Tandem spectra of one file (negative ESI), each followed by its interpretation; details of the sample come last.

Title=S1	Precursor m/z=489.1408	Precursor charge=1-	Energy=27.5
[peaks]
489.141, 74 "C24H25O11- (precursor)"
197.046, 100 "C9H9O5-"
179.035, 79 "C9H7O4-"
135.045, 40 "C8H7O2-"
123.045, 30 "C7H7O2-"
72.993, 83 "C2HO3-"
71.014, 5 "C3H3O2-"
59.014, 5 "C2H3O2-"
//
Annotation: Ion C24H25O11-, likely [M-H]- of C24H26O11; structure open.

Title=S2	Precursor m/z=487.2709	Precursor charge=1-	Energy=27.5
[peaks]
487.270, 100 "C28H39O7- (precursor)"
469.334, 5
467.322, 1
443.281, 12 "C27H39O5- loss of CO2"
441.334, 1
425.270, 16 "C27H37O4- loss of CH2O3"
423.328, 5
399.290, 2 "C26H39O3- loss of C2O4"
381.280, 9 "C26H37O2-"
379.265, 1 "C26H35O2-"
371.260, 2 "C24H35O3-"
363.270, 6 "C26H35O-"
361.255, 1 "C26H33O-"
341.251, 1
331.249, 4
307.246, 1
173.081, 4 "C8H13O4-"
111.081, 8 "C7H11O-"
//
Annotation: Ion formula C28H39O7-; adduct and structure open.

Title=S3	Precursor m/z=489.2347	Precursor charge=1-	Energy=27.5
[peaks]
489.234, 10 "C23H37O11- (precursor)"
331.177, 48 "C16H27O7-"
161.046, 4 "C6H9O5-"
113.024, 2
101.024, 8 "C4H5O3-"
73.029, 4 "C3H5O2-"
71.014, 6 "C3H3O2-"
59.014, 100 "C2H3O2-"
//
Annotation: Level 4: C23H37O11-.

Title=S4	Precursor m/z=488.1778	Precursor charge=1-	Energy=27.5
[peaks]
488.180, 12 "C21H30NO12- (precursor)"
308.114, 3
236.093, 14 "C12H14NO4-"
186.092, 4 "C12H12NO-"
173.045, 2
164.072, 100 "C9H10NO2-"
147.045, 16 "C9H7O2-"
144.082, 2
101.024, 18 "C4H5O3-"
73.030, 5 "C3H5O2-"
72.009, 3
//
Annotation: Best ion formula, uncertain: C21H30NO12-.

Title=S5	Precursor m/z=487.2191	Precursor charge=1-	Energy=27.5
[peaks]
487.214, 24 "C23H35O11- (precursor)"
389.183, 6 "C18H29O9- loss of C5H6O2"
329.161, 61 "C16H25O7-"
161.046, 14 "C6H9O5-"
113.025, 10 "C5H5O3-"
101.024, 21 "C4H5O3-"
99.009, 6 "C4H3O3-"
89.024, 5 "C3H5O3-"
85.029, 9 "C4H5O2-"
83.014, 2
73.029, 7 "C3H5O2-"
71.014, 19 "C3H3O2-"
59.014, 100 "C2H3O2-"
//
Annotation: Best ion formula, uncertain: C23H35O11-.

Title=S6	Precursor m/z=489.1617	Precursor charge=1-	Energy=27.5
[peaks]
489.162, 100 "C21H29O13- (precursor)"
327.090, 2
295.084, 2
235.061, 17 "C12H11O5-"
211.077, 3
207.067, 2
193.051, 40 "C10H9O4-"
191.072, 11 "C11H11O3-"
176.048, 2
175.040, 78 "C10H7O3-"
160.016, 33
151.061, 7 "C5H11O5-"
149.060, 5 "C9H9O2-"
134.037, 29 "C8H6O2-•"
119.035, 2
89.024, 6 "C3H5O3-"
71.014, 2
59.014, 8 "C2H3O2-"
//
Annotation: Ion formula C21H29O13-; adduct and structure open. Likely class: Fatty Acyls.

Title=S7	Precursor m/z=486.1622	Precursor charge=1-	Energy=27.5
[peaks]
486.163, 4 "C21H28NO12- (precursor)"
367.105, 5 "C17H19O9-"
265.072, 18 "C13H13O6-"
250.049, 3
223.061, 4 "C11H11O5-"
221.082, 4
206.058, 7
205.051, 3
190.072, 13 "C7H12NO5-"
118.051, 100 "C4H8NO3-"
101.024, 8 "C4H5O3-"
74.025, 15 "C2H4NO2-"
72.009, 12 "C2H2NO2-"
//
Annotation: Formula only (level 4): ion C21H28NO12-; adduct uncertain.

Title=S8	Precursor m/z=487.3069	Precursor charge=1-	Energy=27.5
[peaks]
487.307, 100 "C29H43O6- (precursor)"
472.284, 30 "C28H40O6-•"
455.281, 2
399.256, 6 "C25H35O4- loss of C4H8O2"
343.192, 15 "C21H27O4-"
329.176, 6 "C20H25O4-"
275.129, 4 "C16H19O4-"
247.098, 2 "C14H15O4-"
233.082, 5 "C13H13O4-"
204.116, 2
178.027, 6 "C9H6O4-•"
177.019, 15 "C9H5O4-"
161.024, 2
148.053, 11 "C9H8O2-•"
137.024, 5 "C7H5O3-"
134.037, 7 "C8H6O2-•"
133.030, 45 "C8H5O2-"
105.034, 5 "C7H5O-"
//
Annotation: Ion C29H43O6-, likely [M-H]- of C29H44O6; structure open.
Candidates for C29H44O6 [M-H]-, with the chance of each: COC(=O)CCCCCCCC=CCCCCCCCCOC(=O)C=Cc1ccc(O)c(OC)c1 (in silico): 0.17 | CCCCCCC(CC=CCCCCCCCC(=O)OC)OC(=O)C=Cc1ccc(O)c(OC)c1 (in silico): 0.03 | not listed: 0.80

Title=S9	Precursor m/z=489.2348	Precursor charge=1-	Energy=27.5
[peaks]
489.235, 19 "C23H37O11- (precursor)"
331.177, 52 "C16H27O7-"
161.046, 8 "C6H9O5-"
113.024, 8 "C5H5O3-"
101.024, 13 "C4H5O3-"
99.009, 4
85.029, 6 "C4H5O2-"
73.030, 6 "C3H5O2-"
71.014, 10 "C3H3O2-"
59.014, 100 "C2H3O2-"
//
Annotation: Level 4: C23H37O11-.

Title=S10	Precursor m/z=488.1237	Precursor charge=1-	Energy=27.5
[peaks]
488.124, 16 "C20H26NO11S- (precursor)"
367.104, 34 "C17H19O9-"
193.051, 11 "C10H9O4-"
191.056, 100 "C7H11O6-"
173.046, 5 "C7H9O5-"
149.061, 2
134.037, 5
120.013, 3
93.035, 5 "C6H5O-"
//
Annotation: Ion C20H26NO11S-, likely [M-H]- of C20H27NO11S; structure open. Likely class: Carboxylic acids and derivatives.
Candidates for C20H27NO11S [M-H]-, with the chance of each: COc1cc(C(CC(=O)OC2CC(O)(C(=O)O)CC(O)C2O)SCC(N)C(=O)O)ccc1O (in silico): 0.10 | COc1cc(C(CC(=O)OC2C(O)CC(O)(C(=O)O)CC2O)SCC(N)C(=O)O)ccc1O (in silico): 0.04 | not listed: 0.86

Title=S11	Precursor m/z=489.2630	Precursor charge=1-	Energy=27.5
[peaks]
489.263, 44 "C24H42O8P- (precursor)"
335.259, 2
171.006, 2
152.996, 100 "C3H6O5P-"
150.980, 2
96.969, 4
78.959, 44 "O3P-"
//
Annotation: Ion C24H42O8P-, likely [M-H]- of C24H43O8P; structure open. Likely class: Glycerophospholipids.
Candidates for C24H43O8P [M-H]-, with the chance of each: CCCCCc1cc(C)c(CCCCCCCCCCC(=O)OCC(O)COP(=O)(O)O)o1 (in silico): 0.06 | CCCCCc1oc(CCCCCCCCCC(=O)OCC(O)COP(=O)(O)O)c(C)c1C (in silico): 0.03 | not listed: 0.91

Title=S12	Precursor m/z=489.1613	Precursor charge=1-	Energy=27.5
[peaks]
489.165, 22 "C21H29O13- (precursor)"
295.104, 6 "C11H19O9-"
193.051, 100 "C10H9O4-"
178.027, 2
175.040, 5 "C10H7O3-"
160.017, 5
149.061, 15 "C9H9O2-"
134.037, 76 "C8H6O2-•"
133.051, 4
133.014, 5 "C4H5O5-"
131.046, 14
117.035, 5 "C8H5O-"
115.040, 2
114.020, 5
101.024, 4
89.024, 4 "C3H5O3-"
71.014, 2
59.014, 6 "C2H3O2-"
//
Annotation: Ion C21H29O13-, likely [M-H]- of C21H30O13; structure open.

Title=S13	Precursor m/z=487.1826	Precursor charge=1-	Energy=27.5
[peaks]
487.183, 100 "C22H31O12- (precursor)"
223.061, 14 "C11H11O5-"
209.045, 3
205.051, 83 "C11H9O4-"
190.027, 68 "C10H6O4-•"
175.004, 5
164.048, 19 "C9H8O3-•"
163.040, 2
149.024, 6 "C8H5O3-"
113.024, 2
101.024, 4 "C4H5O3-"
89.024, 2
73.029, 2
71.014, 5 "C3H3O2-"
59.014, 6 "C2H3O2-"
//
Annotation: Ion C22H31O12-, likely [M-H]- of C22H32O12; structure open.

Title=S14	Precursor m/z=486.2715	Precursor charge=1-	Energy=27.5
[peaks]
486.272, 83 "C24H40NO9- (precursor)"
423.167, 2
161.025, 3
130.087, 100 "C6H12NO2-"
101.024, 4
89.024, 3
71.014, 4
61.988, 4
59.014, 9 "C2H3O2-"
//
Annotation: Ion C24H40NO9-, likely [M-H]- of C24H41NO9; structure open. Likely class: Carboxylic acids and derivatives.

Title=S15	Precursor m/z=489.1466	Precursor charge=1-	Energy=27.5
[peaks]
489.147, 100 "C17H29O16- (precursor)"
191.056, 38 "C7H11O6-"
159.030, 1
149.045, 4 "C5H9O5-"
131.046, 3
131.035, 7 "C5H7O4-"
129.019, 14 "C5H5O4-"
113.025, 4 "C5H5O3-"
101.024, 7 "C4H5O3-"
99.009, 4 "C4H3O3-"
96.969, 5
89.024, 16 "C3H5O3-"
85.029, 6 "C4H5O2-"
78.959, 2
75.009, 36 "C2H3O3-"
73.029, 4 "C3H5O2-"
71.014, 9 "C3H3O2-"
59.014, 10 "C2H3O2-"
//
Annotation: Ion C17H29O16-, likely [M-H]- of C17H30O16; structure open.
Candidates for C17H30O16 [M-H]-, with the chance of each: O=C(O)C(O)C(O)C(O)C(O)COC1OC(COC2OCC(O)C(O)C2O)C(O)C(O)C1O (in silico): 0.13 | O=C(O)C(O)C(O)C(O)C(O)COC1OC(CO)C(O)C(O)C1OC1OCC(O)C(O)C1O (in silico): 0.03 | not listed: 0.84

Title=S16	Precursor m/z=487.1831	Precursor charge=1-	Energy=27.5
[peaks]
427.160, 100 "C20H27O10- loss of C2H4O2"
390.846, 13
293.088, 52 "C11H17O9-"
185.214, 11
171.103, 24
149.046, 12 "C5H9O5-"
125.024, 19 "C6H5O3-"
117.158, 10
113.024, 20 "C5H5O3-"
101.024, 20 "C4H5O3-"
99.009, 14 "C4H3O3-"
89.024, 69 "C3H5O3-"
85.029, 45 "C4H5O2-"
73.029, 25 "C3H5O2-"
71.014, 96 "C3H3O2-"
59.014, 53 "C2H3O2-"
55.911, 9
//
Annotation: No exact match. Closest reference: Rosarin, OCC1OC(OCC2OC(OCC=Cc3ccccc3)C(O)C(O)C2O)C(O)C1O ([M+HCOO]- 473.1664), shifted by +14.0157 (+CH2). That gives C21H30O10 ([M+HCOO]-). Treat the relationship as a lead only.

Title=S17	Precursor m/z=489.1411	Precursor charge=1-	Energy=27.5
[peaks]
489.148, 9
429.123, 4
369.098, 8 "C20H17O7-"
327.088, 56 "C18H15O6-"
309.077, 10 "C18H13O5-"
265.088, 38 "C17H13O3-"
237.093, 11 "C16H13O2-"
223.077, 4
211.077, 100 "C14H11O2-"
163.040, 8 "C9H7O3-"
143.050, 12 "C10H7O-"
119.050, 9 "C8H7O-"
113.024, 9 "C5H5O3-"
101.025, 7 "C4H5O3-"
93.035, 20 "C6H5O-"
89.025, 15 "C3H5O3-"
71.014, 11 "C3H3O2-"
59.014, 15 "C2H3O2-"
//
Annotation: Ion C24H25O11-, likely [M-H]- of C24H26O11; structure open.

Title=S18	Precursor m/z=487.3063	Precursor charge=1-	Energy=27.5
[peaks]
487.306, 100 "C29H43O6- (precursor)"
452.391, 1
406.939, 1
265.071, 4 "C13H13O6-"
223.062, 4 "C11H11O5-"
221.082, 1 "C12H13O4-"
205.051, 5 "C11H9O4-"
205.033, 1
191.035, 1 "C10H7O4-"
190.027, 3 "C10H6O4-•"
181.051, 1 "C9H9O4-"
179.071, 1 "C10H11O3-"
164.048, 1 "C9H8O3-•"
119.034, 1
101.025, 2 "C4H5O3-"
87.009, 1 "C3H3O3-"
71.014, 1 "C3H3O2-"
59.014, 3 "C2H3O2-"
//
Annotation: Best ion formula, uncertain: C29H43O6-.

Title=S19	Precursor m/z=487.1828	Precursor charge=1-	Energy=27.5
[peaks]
487.183, 99 "C22H31O12- (precursor)"
223.062, 18 "C11H11O5-"
209.045, 3
205.051, 100 "C11H9O4-"
190.027, 61 "C10H6O4-•"
175.004, 5
164.048, 18 "C9H8O3-•"
149.024, 5 "C8H5O3-"
101.024, 4 "C4H5O3-"
89.024, 5 "C3H5O3-"
71.014, 4 "C3H3O2-"
59.014, 5 "C2H3O2-"
//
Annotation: Ion C22H31O12-, likely [M-H]- of C22H32O12; structure open. Likely class: Fatty Acyls.

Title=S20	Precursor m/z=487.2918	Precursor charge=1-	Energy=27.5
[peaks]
487.292, 28 "C25H43O9- (precursor)"
313.239, 99 "C18H33O4-"
295.228, 7 "C18H31O3-"
277.218, 8 "C18H29O2-"
201.113, 62 "C10H17O4-"
191.056, 100 "C7H11O6-"
173.045, 6 "C7H9O5-"
171.103, 5 "C9H15O3-"
111.009, 8 "C5H3O3-"
93.035, 11 "C6H5O-"
85.030, 2
//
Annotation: Ion C25H43O9-, likely [M-H]- of C25H44O9; structure open.

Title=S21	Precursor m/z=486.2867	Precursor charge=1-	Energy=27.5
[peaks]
486.287, 100 "C28H40NO6- (precursor)"
468.276, 6 "C28H38NO5- loss of H2O"
442.298, 4 "C27H40NO4- loss of CO2"
424.286, 6 "C27H38NO3- loss of CH2O3"
382.240, 15 "C24H32NO3-"
381.281, 2 "C26H37O2-"
380.295, 2 "C26H38NO-"
356.259, 2 "C23H34NO2-"
301.254, 14 "C21H33O-"
285.222, 2 "C20H29O-"
283.244, 2 "C21H31-"
158.046, 7 "C6H8NO4-"
156.066, 4 "C7H10NO3-"
138.056, 5 "C7H8NO2-"
112.040, 7 "C5H6NO2-"
95.050, 2 "C6H7O-"
87.009, 59 "C3H3O3-"
57.034, 4 "C3H5O-"
//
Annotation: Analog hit: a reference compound | CC=C(C)C1C=CC2CC(C)CC(C)C2C1C(O)=C1C(=O)NC(CC(C)(O)C(=O)O)C1=O | [M-H]- | delta +42.0470 | +C3H6. Likely C28H41NO6, observed as [M-H]-. Treat the relationship as a lead only.

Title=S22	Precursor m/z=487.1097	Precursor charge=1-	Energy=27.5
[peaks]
353.088, 100 "C16H17O9-"
353.046, 4
235.062, 5 "C12H11O5-"
191.056, 100 "C7H11O6-"
179.035, 68 "C9H7O4-"
173.045, 29 "C7H9O5-"
163.040, 12 "C9H7O3-"
161.024, 4
155.035, 4 "C7H7O4-"
151.040, 5 "C8H7O3-"
137.024, 4
135.045, 36 "C8H7O2-"
133.014, 69 "C4H5O5-"
119.050, 5 "C8H7O-"
115.003, 36 "C4H3O4-"
111.045, 9 "C6H7O2-"
93.035, 13 "C6H5O-"
71.014, 14 "C3H3O2-"
//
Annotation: Best ion formula, uncertain: C20H23O14-.

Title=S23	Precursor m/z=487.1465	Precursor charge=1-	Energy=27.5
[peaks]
487.146, 26 "C21H27O13- (precursor)"
325.093, 30 "C15H17O8-"
235.061, 3
163.040, 100 "C9H7O3-"
145.030, 31 "C9H5O2-"
119.050, 46 "C8H7O-"
101.024, 3
//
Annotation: Ion C21H27O13-, likely [M-H]- of C21H28O13; structure open.

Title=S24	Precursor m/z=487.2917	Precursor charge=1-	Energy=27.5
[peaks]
487.296, 23 "C25H43O9- (precursor)"
313.239, 64 "C18H33O4-"
295.229, 8 "C18H31O3-"
191.056, 100 "C7H11O6-"
183.139, 21 "C11H19O2-"
173.045, 5 "C7H9O5-"
129.092, 13 "C7H13O2-"
111.045, 4 "C6H7O2-"
99.082, 2
93.035, 12 "C6H5O-"
85.030, 4 "C4H5O2-"
59.014, 4
//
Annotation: Ion C25H43O9-, likely [M-H]- of C25H44O9; structure open.

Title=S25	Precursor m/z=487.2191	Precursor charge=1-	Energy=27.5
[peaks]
487.219, 100 "C23H35O11- (precursor)"
263.114, 1 "C11H19O7-"
223.097, 2 "C12H15O4-"
181.087, 7 "C10H13O3-"
179.108, 5 "C11H15O2-"
163.077, 8 "C10H11O2-"
161.097, 4 "C11H13O-"
161.046, 1 "C6H9O5-"
153.092, 3 "C9H13O2-"
137.097, 10 "C9H13O-"
119.035, 2 "C4H7O4-"
113.024, 5 "C5H5O3-"
101.024, 11 "C4H5O3-"
89.024, 6 "C3H5O3-"
87.009, 4 "C3H3O3-"
85.029, 2 "C4H5O2-"
71.014, 8 "C3H3O2-"
59.014, 29 "C2H3O2-"
//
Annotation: Ion formula C23H35O11-; adduct and structure open.

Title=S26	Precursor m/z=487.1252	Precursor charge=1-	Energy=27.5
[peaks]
487.125, 86 "C24H23O11- (precursor)"
283.061, 100 "C16H11O5-"
282.054, 50 "C16H10O5-•"
254.058, 13 "C15H10O4-•"
253.051, 63 "C15H9O4-"
227.071, 7 "C14H11O3-"
225.056, 34 "C14H9O3-"
59.014, 2
//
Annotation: Ion C24H23O11-, likely [M-H]- of C24H24O11; structure open. Likely class: Flavonoids.
Candidates for C24H24O11 [M-H]-, with the chance of each: CC(=O)OCC1OC(Oc2c(-c3ccc(C)cc3)oc3cc(O)cc(O)c3c2=O)C(O)C(O)C1O (in silico): 0.19 | not listed: 0.81

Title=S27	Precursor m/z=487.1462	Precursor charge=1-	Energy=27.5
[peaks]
487.142, 39 "C21H27O13- (precursor)"
223.061, 4
205.051, 10 "C11H9O4-"
190.027, 8
179.056, 18 "C6H11O6-"
167.071, 4 "C9H11O3-"
165.056, 54 "C9H9O3-"
161.046, 7 "C6H9O5-"
133.030, 100 "C8H5O2-"
119.035, 23 "C4H7O4-"
115.040, 11 "C5H7O3-"
113.024, 18 "C5H5O3-"
101.024, 30 "C4H5O3-"
95.014, 3
89.024, 74 "C3H5O3-"
85.029, 11 "C4H5O2-"
71.014, 53 "C3H3O2-"
59.014, 100 "C2H3O2-"
//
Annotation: Ion C21H27O13-, likely [M-H]- of C21H28O13; structure open.

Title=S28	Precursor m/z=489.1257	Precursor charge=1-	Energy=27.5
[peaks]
193.051, 6 "C10H9O4-"
175.040, 11 "C10H7O3-"
160.017, 4
134.037, 3
115.040, 2
115.004, 100 "C4H3O4-"
114.934, 2
113.025, 5 "C5H5O3-"
71.014, 40 "C3H3O2-"
//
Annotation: Ion C20H25O14-; neutral C20H26O14, RDBE 8; structure open.

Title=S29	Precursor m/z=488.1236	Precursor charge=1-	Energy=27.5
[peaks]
488.124, 19 "C20H26NO11S- (precursor)"
367.103, 61 "C17H19O9-"
326.102, 2
193.051, 100 "C10H9O4-"
191.056, 30 "C7H11O6-"
173.045, 13 "C7H9O5-"
155.035, 4
149.061, 20 "C9H9O2-"
134.037, 53 "C8H6O2-•"
120.012, 18 "C3H6NO2S-"
//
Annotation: Ion C20H26NO11S-, likely [M-H]- of C20H27NO11S; structure open. Likely class: Carboxylic acids and derivatives.
Candidates for C20H27NO11S [M-H]-, with the chance of each: COc1cc(C(CC(=O)OC2CC(O)(C(=O)O)CC(O)C2O)SCC(N)C(=O)O)ccc1O (in silico): 0.10 | COc1cc(C(CC(=O)OC2C(O)CC(O)(C(=O)O)CC2O)SCC(N)C(=O)O)ccc1O (in silico): 0.04 | not listed: 0.86

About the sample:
Species named by the depositors: Coptis chinensis
Instrument: Q Exactive
Dataset: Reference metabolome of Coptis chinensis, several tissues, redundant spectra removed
